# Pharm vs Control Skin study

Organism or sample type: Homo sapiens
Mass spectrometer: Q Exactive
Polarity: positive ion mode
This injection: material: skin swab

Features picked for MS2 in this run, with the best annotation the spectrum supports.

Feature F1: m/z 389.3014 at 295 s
254.248=999 [C16H32NO+]
201.149=381 [C11H21O3+]
57.070=163 [C4H9+]
125.096=157 [C8H13O+]
245.138=144 [C12H21O5+]
227.129=132
189.112=129 [C9H17O4+]
97.102=100 [C7H13+]
371.243=98
127.112=88 [C8H15O+]
107.086=53 [C8H11+]
55.055=44 [C4H7+]
109.102=44 [C8H13+]
67.055=42 [C5H7+]
171.102=36
93.070=34
83.086=29
57.034=28
What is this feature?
Composition C20H41N2O5+; not identified further. This ion alone may not settle the call.

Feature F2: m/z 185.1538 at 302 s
69.070=999 [C5H9+]
139.112=761 [C9H15O+ loss of C2H6O]
157.123=727 [C9H17O2+ loss of C2H4]
185.154=621 [C11H21O2+ precursor]
97.101=429 [C7H13+ loss of C4H8O2]
121.101=418 [C9H13+ loss of C2H8O2]
93.070=370 [C7H9+ loss of C4H12O2]
81.070=321 [C6H9+]
83.049=313 [C5H7O+]
97.065=261 [C6H9O+ loss of C5H12O]
55.055=258 [C4H7+]
95.086=228 [C7H11+ loss of C4H10O2]
71.086=190 [C5H11+]
79.055=176 [C6H7+]
67.055=117 [C5H7+]
99.081=109 [C6H11O+ loss of C5H10O]
123.117=102 [C9H15+ loss of C2H6O2]
111.117=89 [C8H15+ loss of C3H6O2]
What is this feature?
Composition C11H21O2+; not identified further.

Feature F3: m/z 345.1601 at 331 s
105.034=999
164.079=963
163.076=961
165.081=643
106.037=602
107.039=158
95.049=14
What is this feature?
No confident match or formula.

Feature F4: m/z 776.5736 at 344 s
89.060=999 [C4H9O2+]
133.086=476 [C6H13O3+]
57.070=278 [C4H9+]
71.086=228 [C5H11+]
85.101=176 [C6H13+]
177.113=148 [C8H17O4+]
87.044=129 [C4H7O2+]
117.091=86 [C6H13O2+]
73.065=71 [C4H9O+]
97.101=42 [C7H13+]
257.248=40 [C16H33O2+]
749.820=40
91.888=35
91.893=35
596.427=30
111.117=30
458.533=29
234.774=25
Identity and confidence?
Likely formula C38H78O14 ([M+NH4]+, ion C38H82NO14+). Class: Organooxygen compounds.
Candidates for C38H78O14 [M+NH4]+, with the chance of each: CCCCCCCCCCCCOCCOCCOCCOCCOCCOCCOCCOCCOCCOCCOCCOCCOCCO 47%; not listed 53%

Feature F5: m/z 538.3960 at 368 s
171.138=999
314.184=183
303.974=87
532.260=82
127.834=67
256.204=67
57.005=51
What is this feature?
Not annotated.

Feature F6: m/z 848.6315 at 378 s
89.060=999 [C4H9O2+]
133.086=470 [C6H13O3+]
71.086=291 [C5H11+]
57.070=223 [C4H9+]
85.101=212 [C6H13+]
87.044=148 [C4H7O2+]
177.112=101 [C8H17O4+]
439.305=92 [C25H43O6+]
439.368=91
131.070=89 [C6H11O3+]
626.747=87
585.029=80
548.368=77
91.973=76
91.892=74
110.902=72
113.933=71
56.069=58
Which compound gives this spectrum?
Likely formula C42H86O15 ([M+NH4]+, ion C42H90NO15+). Class: Organooxygen compounds.
Candidates for C42H86O15 [M+NH4]+, with the chance of each: CCCCCCCCCCCCCCOCCOCCOCCOCCOCCOCCOCCOCCOCCOCCOCCOCCOCCOCCO 30%; not listed 70%

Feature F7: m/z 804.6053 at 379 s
89.060=999 [C4H9O2+]
133.086=452 [C6H13O3+]
71.086=242 [C5H11+]
314.177=195
85.101=162 [C6H13+]
57.070=160 [C4H9+]
177.112=146 [C8H17O4+]
87.044=126 [C4H7O2+]
97.102=114 [C7H13+]
73.065=94 [C4H9O+]
770.608=82
327.940=63
62.978=56
51.956=51
Best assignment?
Likely formula C40H82O14 ([M+NH4]+, ion C40H86NO14+). Class: Organooxygen compounds.
Candidates for C40H82O14 [M+NH4]+, with the chance of each: CCCCCCCCCCCCCCOCCOCCOCCOCCOCCOCCOCCOCCOCCOCCOCCOCCOCCO 51%; not listed 49%

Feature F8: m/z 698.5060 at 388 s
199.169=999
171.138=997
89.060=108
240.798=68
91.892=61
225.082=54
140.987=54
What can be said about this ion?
Unassigned.

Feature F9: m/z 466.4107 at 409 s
89.060=999
133.086=420
57.071=228 [C4H9+]
71.086=189 [C5H11+]
85.102=172 [C6H13+]
314.182=148
449.385=141 [C25H53O6+ loss of NH3]
239.149=131 [C10H23O6+]
177.113=109
151.097=64 [C6H15O4+]
197.968=50
70.882=49
61.985=42
Identity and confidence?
Likely formula C25H52O6 ([M+NH4]+, ion C25H56NO6+). Class: Organooxygen compounds.
Candidates for C25H52O6 [M+NH4]+, with the chance of each: CCCCCCCCCCCCCCCOCCOCCOCCOCCOCCO 56%; not listed 44%

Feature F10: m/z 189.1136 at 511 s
148.087=999 [C8H10N3+ loss of C2H3N]
107.061=878 [C6H7N2+ loss of C4H6N2]
189.114=427 [C10H13N4+ precursor]
66.034=140 [C4H4N+]
123.005=74
121.980=70
66.952=54
What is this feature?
Composition C10H13N4+; not identified further.

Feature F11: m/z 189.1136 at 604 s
107.061=999 [C6H7N2+ loss of C4H6N2]
148.087=935 [C8H10N3+ loss of C2H3N]
189.114=360 [C10H13N4+ precursor]
66.034=120 [C4H4N+]
146.146=63
84.938=55
Best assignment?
Composition C10H13N4+; not identified further.
